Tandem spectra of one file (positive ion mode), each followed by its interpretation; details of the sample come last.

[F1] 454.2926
#1 184.0733:100%
#2 104.1074:76% "C5H14NO+"
#3 454.2929:44% "precursor"
#4 86.0970:27% "C5H12N+"
#5 125.0000:12% "C2H6O4P+"
#6 436.2827:7% "C21H43NO6P+ loss of H2O"
#7 60.0816:6% "C3H10N+"
#8 271.2264:4%
#9 185.0771:3%
#10 105.1108:2%
Annotation: [M+H]+ of LPC 13:0, C21H44NO7P (rule-based lipid annotation). It comes off at 64 s.

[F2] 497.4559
#1 71.0862:100% "C5H11+"
#2 321.1309:88%
#3 57.0707:76% "C4H9+"
#4 85.1018:59% "C6H13+"
#5 80.9485:57%
#6 101.0602:51% "C5H9O2+"
#7 129.0548:43% "C6H9O3+"
#8 147.0653:37% "C6H11O4+"
#9 82.9456:36%
#10 111.0444:34% "C6H7O2+"
#11 74.0971:30%
#12 59.0613:22%
#13 322.1349:16%
#14 311.2585:13% "C19H35O3+"
#15 119.0859:12% "C9H11+"
#16 297.2423:11% "C18H33O3+"
#17 198.8624:10%
#18 88.1126:6%
#19 89.0601:5%
#20 55.0550:5% "C4H7+"
#21 83.0497:5% "C5H7O+"
#22 309.1088:5%
#23 200.8594:5%
#24 113.1330:5% "C8H17+"
#25 99.1175:5% "C7H15+"
#26 299.1390:5%
#27 133.0861:4%
#28 59.0499:4% "C3H7O+"
#29 103.0758:4% "C5H11O2+"
#30 96.9222:4%
#31 267.0616:4%
#32 179.0455:4%
#33 142.9392:4%
#34 140.9036:3%
#35 182.0457:3%
#36 189.0313:3%
Annotation: Ion formula C31H61O4+; adduct and structure open. Class: Fatty Acyls. Confidence 0.93. It comes off at 42 s.

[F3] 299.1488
#1 135.0805:100% "C9H11O+"
#2 69.0342:91% "C4H5O+"
#3 107.0859:72% "C8H11+"
#4 237.1020:57%
#5 129.0548:44% "C6H9O3+"
#6 194.0965:40%
#7 83.0498:29% "C5H7O+"
#8 85.0290:29% "C4H5O2+"
#9 111.0444:25% "C6H7O2+"
#10 147.0652:22% "C6H11O4+"
#11 165.0757:14% "C6H13O5+"
#12 87.0446:10% "C4H7O2+"
#13 103.0394:9% "C4H7O3+"
#14 99.0446:7% "C5H7O2+"
#15 61.0292:6% "C2H5O2+"
#16 119.0858:6% "C9H11+"
#17 136.0838:6%
#18 71.0498:5% "C4H7O+"
#19 192.0808:5%
#20 57.0343:5% "C3H5O+"
#21 91.0548:4% "C7H7+"
#22 73.0291:4%
#23 108.0893:4%
#24 81.0341:4%
#25 105.0704:3%
#26 70.0375:3%
#27 133.0646:3%
#28 89.0603:3%
#29 255.1131:3%
Annotation: Ion C15H23O6+, likely [M+H]+ of C15H22O6; structure open. Confidence 0.96. It comes off at 39 s.
Candidates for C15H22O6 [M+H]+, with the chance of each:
- Cc1ccc(C2OCC(O)C(C(O)C(O)CO)O2)cc1C: 0.14
- Cc1ccc(C2OC(CO)C(O)C(C(O)CO)O2)cc1C: 0.11
- Cc1ccc(C2OCC(O)C(C(O)C(O)CO)O2)c(C)c1: 0.05
- none of these: 0.70

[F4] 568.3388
#1 184.0733:100%
#2 104.1075:84% "C5H14NO+"
#3 86.0970:35% "C5H12N+"
#4 568.3436:34% "precursor"
#5 74.0972:23% "C4H12N+"
#6 59.0612:22%
#7 124.9996:18% "C2H6O4P+"
#8 60.0816:6% "C3H10N+"
#9 550.3331:3%
#10 79.0551:3%
#11 508.2530:3%
#12 93.0707:2%
#13 105.1106:2%
Annotation: [M+H]+ of LPC 22:6, C30H50NO7P (rule-based lipid annotation). The chain is known only by its carbons and double bonds. It comes off at 78 s.

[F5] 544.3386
#1 184.0733:100%
#2 104.1074:73% "C5H14NO+"
#3 544.3395:41% "precursor"
#4 86.0970:33% "C5H12N+"
#5 125.0000:15% "C2H6O4P+"
#6 60.0815:9% "C3H10N+"
#7 526.3298:5% "C28H49NO6P+ loss of H2O"
#8 59.0611:4%
#9 185.0762:3%
#10 105.1106:2%
Annotation: LPC 20:4, C28H50NO7P, [M+H]+; lysophosphatidylcholine by its class-specific fragments. It comes off at 79 s.

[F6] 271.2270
#1 271.2266:100% "precursor"
#2 57.0707:58% "C4H9+"
#3 71.0862:52% "C5H11+"
#4 95.0860:34% "C7H11+"
#5 109.1015:26% "C8H13+"
#6 85.1017:22% "C6H13+"
#7 57.0343:20% "C3H5O+"
#8 195.1385:20%
#9 81.0704:19% "C6H9+"
#10 97.1016:15% "C7H13+"
#11 67.0549:15% "C5H7+"
#12 83.0862:14% "C6H11+"
#13 255.1596:13%
#14 215.2000:12% "C13H27O2+ loss of C3H4O"
#15 123.1173:11% "C9H15+"
#16 69.0707:11% "C5H9+"
#17 197.1901:9% "C13H25O+ loss of C3H6O2"
#18 240.0424:8%
#19 196.1411:7%
#20 89.0602:6%
#21 103.0757:6% "C5H11O2+"
#22 55.0550:5% "C4H7+"
#23 121.1017:3% "C9H13+"
#24 119.0861:2% "C9H11+"
#25 111.1172:2%
#26 110.1049:2%
#27 137.1323:2%
#28 58.0660:2%
#29 85.0654:2%
#30 93.0706:2%
#31 151.1477:2%
#32 104.0708:2%
#33 228.1946:2%
#34 107.0859:2%
#35 96.0890:2%
#36 135.0806:2%
Annotation: Ion formula C16H31O3+; adduct and structure open. Class: Glycerolipids. Confidence 1.00. It comes off at 57 s.

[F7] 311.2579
#1 81.0705:100% "C6H9+"
#2 67.0550:80% "C5H7+"
#3 95.0860:80% "C7H11+"
#4 69.0706:79% "C5H9+"
#5 279.2317:58% "C18H31O2+ loss of CH4O"
#6 109.1015:39% "C8H13+"
#7 123.1170:26% "C9H15+"
#8 83.0861:23% "C6H11+"
#9 311.2582:21% "precursor"
#10 93.0704:20% "C7H9+"
#11 147.1168:19% "C11H15+"
#12 103.0757:19% "C5H11O2+"
#13 107.0860:17% "C8H11+"
#14 121.1015:17% "C9H13+"
#15 85.0654:16% "C5H9O+"
#16 137.1325:15% "C10H17+"
#17 71.0498:14% "C4H7O+"
#18 71.0862:13% "C5H11+"
#19 55.0550:13% "C4H7+"
#20 99.0809:12% "C6H11O+"
#21 135.1168:12% "C10H15+"
#22 59.0500:11% "C3H7O+"
#23 119.0856:11% "C9H11+"
#24 79.0547:11% "C6H7+"
#25 91.0548:10% "C7H7+"
#26 105.0704:10% "C8H9+"
#27 261.2204:10% "C18H29O+ loss of CH6O2"
#28 97.1014:10% "C7H13+"
#29 173.1336:8%
#30 149.1324:7% "C11H17+"
#31 280.2356:7%
#32 133.1016:7% "C10H13+"
#33 57.0709:6% "C4H9+"
#34 141.1280:5% "C9H17O+"
#35 137.0970:5% "C9H13O+"
#36 173.1179:5% "C9H17O3+"
Annotation: Ion formula C19H35O3+; adduct and structure open. Confidence 0.99. It comes off at 85 s.

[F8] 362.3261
#1 362.3264:100% "precursor"
#2 300.2896:28% "C18H38NO2+ loss of C2H6O2"
#3 256.2633:25% "C16H34NO+"
#4 70.0659:9% "C4H8N+"
#5 88.0763:9% "C4H10NO+"
#6 146.1177:5% "C7H16NO2+"
#7 132.1021:5% "C6H14NO2+"
#8 102.0919:4% "C5H12NO+"
#9 301.2930:4%
#10 257.2669:4%
#11 57.0707:2% "C4H9+"
#12 71.0862:2% "C5H11+"
#13 212.2373:1% "C14H30N+"
#14 344.3165:1% "C20H42NO3+ loss of H2O"
#15 86.0969:1% "C5H12N+"
#16 84.0813:1% "C5H10N+"
#17 72.0814:1%
Annotation: Ion formula C20H44NO4+; adduct and structure open. Class: Organonitrogen compounds. Confidence 1.00. It comes off at 54 s.

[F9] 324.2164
#1 149.0233:100% "C8H5O3+"
#2 205.0855:14%
#3 81.0705:10% "C6H9+"
#4 67.0550:10% "C5H7+"
#5 95.0861:8% "C7H11+"
#6 69.0705:8% "C5H9+"
#7 307.2631:7%
#8 109.1009:5% "C8H13+"
#9 176.0555:4%
#10 123.1171:4%
#11 57.0706:3%
#12 107.0859:3%
#13 150.0270:3%
#14 133.0652:3%
#15 195.1377:2%
#16 105.0699:2%
#17 83.0862:2%
#18 135.1167:2%
#19 159.0522:2%
#20 121.1014:2%
Annotation: Ion C18H30NO4+, likely [M+NH4]+ of C18H26O4; structure open. Class: Benzene and substituted derivatives. Confidence 0.94. It comes off at 80 s.

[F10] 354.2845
#1 103.0758:100% "C5H11O2+"
#2 59.0500:22% "C3H7O+"
#3 59.0612:11%
#4 87.0446:11% "C4H7O2+"
#5 175.1328:6% "C9H19O3+"
#6 104.0792:4%
#7 101.0966:4%
#8 119.0704:3%
#9 163.1328:3%
#10 89.0602:3%
#11 57.0707:2%
Annotation: Ion C17H40NO6+, likely [M+NH4]+ of C17H36O6; structure open. Confidence 0.94. It comes off at 65 s.
Candidates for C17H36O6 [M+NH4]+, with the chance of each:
- CCCCOCCOCCOCOCCOCCOCCCC: 0.42
- none of these: 0.58

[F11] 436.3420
#1 149.0233:100% "C8H5O3+"
#2 59.0612:67%
#3 86.0970:24%
#4 71.0862:20% "C5H11+"
#5 167.0338:17% "C8H7O4+"
#6 57.0707:9% "C4H9+"
#7 163.0155:9%
#8 150.0270:5%
#9 124.9999:5%
#10 279.1589:5% "C16H23O4+"
#11 74.0970:4%
#12 377.2100:3%
#13 95.0859:3%
#14 88.1125:3%
#15 67.0550:2%
Annotation: Ion formula C26H46NO4+; adduct and structure open. Class: Benzene and substituted derivatives. Confidence 1.00. It comes off at 75 s.

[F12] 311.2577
#1 81.0705:100% "C6H9+"
#2 95.0860:81% "C7H11+"
#3 67.0549:74% "C5H7+"
#4 279.2318:67% "C18H31O2+ loss of CH4O"
#5 69.0706:56% "C5H9+"
#6 109.1015:41% "C8H13+"
#7 103.0757:38% "C5H11O2+"
#8 311.2589:27% "precursor"
#9 83.0861:26% "C6H11+"
#10 107.0859:23% "C8H11+"
#11 93.0704:22% "C7H9+"
#12 147.1168:22% "C11H15+"
#13 123.1169:22% "C9H15+"
#14 71.0862:20% "C5H11+"
#15 105.0703:20% "C8H9+"
#16 119.0859:18% "C9H11+"
#17 99.0810:18% "C6H11O+"
#18 85.0653:17% "C5H9O+"
#19 79.0548:17% "C6H7+"
#20 121.1011:16% "C9H13+"
#21 59.0499:15% "C3H7O+"
#22 275.1992:15%
#23 91.0547:15% "C7H7+"
#24 133.1011:14% "C10H13+"
#25 55.0550:14% "C4H7+"
#26 135.1172:14% "C10H15+"
#27 71.0499:13% "C4H7O+"
#28 137.1328:13% "C10H17+"
#29 195.1387:11% "C12H19O2+"
#30 261.2224:11% "C18H29O+ loss of CH6O2"
#31 97.1021:10% "C7H13+"
#32 159.1179:10% "C12H15+"
#33 125.0966:9% "C8H13O+"
#34 209.1180:9%
#35 149.1334:8% "C11H17+"
#36 280.2364:8%
Annotation: Ion formula C19H35O3+; adduct and structure open. Confidence 0.99. It comes off at 75 s.

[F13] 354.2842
#1 103.0757:100% "C5H11O2+"
#2 59.0499:22% "C3H7O+"
#3 87.0446:12% "C4H7O2+"
#4 175.1328:6% "C9H19O3+"
#5 104.0790:3%
#6 119.0704:3%
#7 101.0965:3%
#8 163.1329:3%
#9 89.0602:2%
Annotation: Ion C17H40NO6+, likely [M+NH4]+ of C17H36O6; structure open. Class: Organooxygen compounds. Confidence 0.95. It comes off at 56 s.
Candidates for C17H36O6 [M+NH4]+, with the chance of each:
- CCCCOCCOCCOCOCCOCCOCCCC: 0.42
- none of these: 0.58

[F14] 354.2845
#1 103.0758:100% "C5H11O2+"
#2 59.0499:22% "C3H7O+"
#3 87.0446:12% "C4H7O2+"
#4 175.1328:7% "C9H19O3+"
#5 104.0791:4%
#6 119.0705:4%
#7 163.1330:3%
#8 101.0965:3%
#9 89.0603:3%
Annotation: Ion C17H40NO6+, likely [M+NH4]+ of C17H36O6; structure open. Class: Organooxygen compounds. Confidence 0.95. It comes off at 83 s.
Candidates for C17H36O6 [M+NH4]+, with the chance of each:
- CCCCOCCOCCOCOCCOCCOCCCC: 0.42
- none of these: 0.58

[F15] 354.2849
#1 103.0758:100% "C5H11O2+"
#2 59.0499:21% "C3H7O+"
#3 87.0446:12% "C4H7O2+"
#4 175.1328:7% "C9H19O3+"
#5 59.0611:6%
#6 104.0790:4%
#7 119.0705:3%
#8 101.0965:3%
#9 163.1327:3%
#10 89.0602:3%
Annotation: Ion C17H40NO6+, likely [M+NH4]+ of C17H36O6; structure open. Confidence 0.95. It comes off at 74 s.
Candidates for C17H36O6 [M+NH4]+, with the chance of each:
- CCCCOCCOCCOCOCCOCCOCCCC: 0.42
- none of these: 0.58

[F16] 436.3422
#1 149.0233:100% "C8H5O3+"
#2 59.0612:49%
#3 167.0339:20% "C8H7O4+"
#4 71.0862:18% "C5H11+"
#5 57.0706:7% "C4H9+"
#6 150.0265:5%
#7 279.1594:5% "C16H23O4+"
#8 74.0970:3%
#9 95.0860:2%
#10 93.0703:2%
#11 113.1328:2%
#12 88.1125:2%
#13 81.0704:2%
Annotation: Ion C26H46NO4+, likely [M+NH4]+ of C26H42O4; structure open. Confidence 0.94. It comes off at 85 s.

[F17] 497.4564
#1 71.0863:100% "C5H11+"
#2 57.0707:91% "C4H9+"
#3 85.1018:77% "C6H13+"
#4 59.0612:71%
#5 129.0548:50% "C6H9O3+"
#6 101.0602:44% "C5H9O2+"
#7 111.0444:40% "C6H7O2+"
#8 147.0653:30% "C6H11O4+"
#9 88.1127:20%
#10 102.1280:20%
#11 297.2417:18% "C18H33O3+"
#12 184.0733:15%
#13 311.2571:14% "C19H35O3+"
#14 89.0602:14%
#15 83.0498:11% "C5H7O+"
#16 74.0972:10%
#17 55.0550:9% "C4H7+"
#18 99.1173:9% "C7H15+"
#19 104.1075:8%
#20 83.0861:7% "C6H11+"
#21 85.0288:5% "C4H5O2+"
#22 113.1326:4% "C8H17+"
#23 189.0319:4%
#24 93.0706:4%
#25 81.0706:4%
#26 109.1020:3%
#27 67.0547:3%
#28 133.0864:3%
#29 72.0894:3%
#30 97.1022:3%
#31 283.1742:3%
#32 127.1483:3%
#33 71.0499:3%
#34 79.0550:3%
#35 69.0705:3%
#36 119.0866:3%
Annotation: Ion formula C31H61O4+; adduct and structure open. Class: Fatty Acyls. Confidence 0.95. It comes off at 69 s.

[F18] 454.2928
#1 184.0733:100%
#2 104.1074:75% "C5H14NO+"
#3 454.2926:41% "precursor"
#4 86.0970:24% "C5H12N+"
#5 59.0612:18%
#6 125.0000:12% "C2H6O4P+"
#7 60.0815:7% "C3H10N+"
#8 119.0858:6% "C9H11+"
#9 436.2806:5% "C21H43NO6P+ loss of H2O"
#10 185.0771:3%
#11 271.2267:3%
Annotation: Level 3: LPC 13:0 | C21H44NO7P | [M+H]+. It comes off at 72 s.

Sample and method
Sample origin: Homo sapiens
This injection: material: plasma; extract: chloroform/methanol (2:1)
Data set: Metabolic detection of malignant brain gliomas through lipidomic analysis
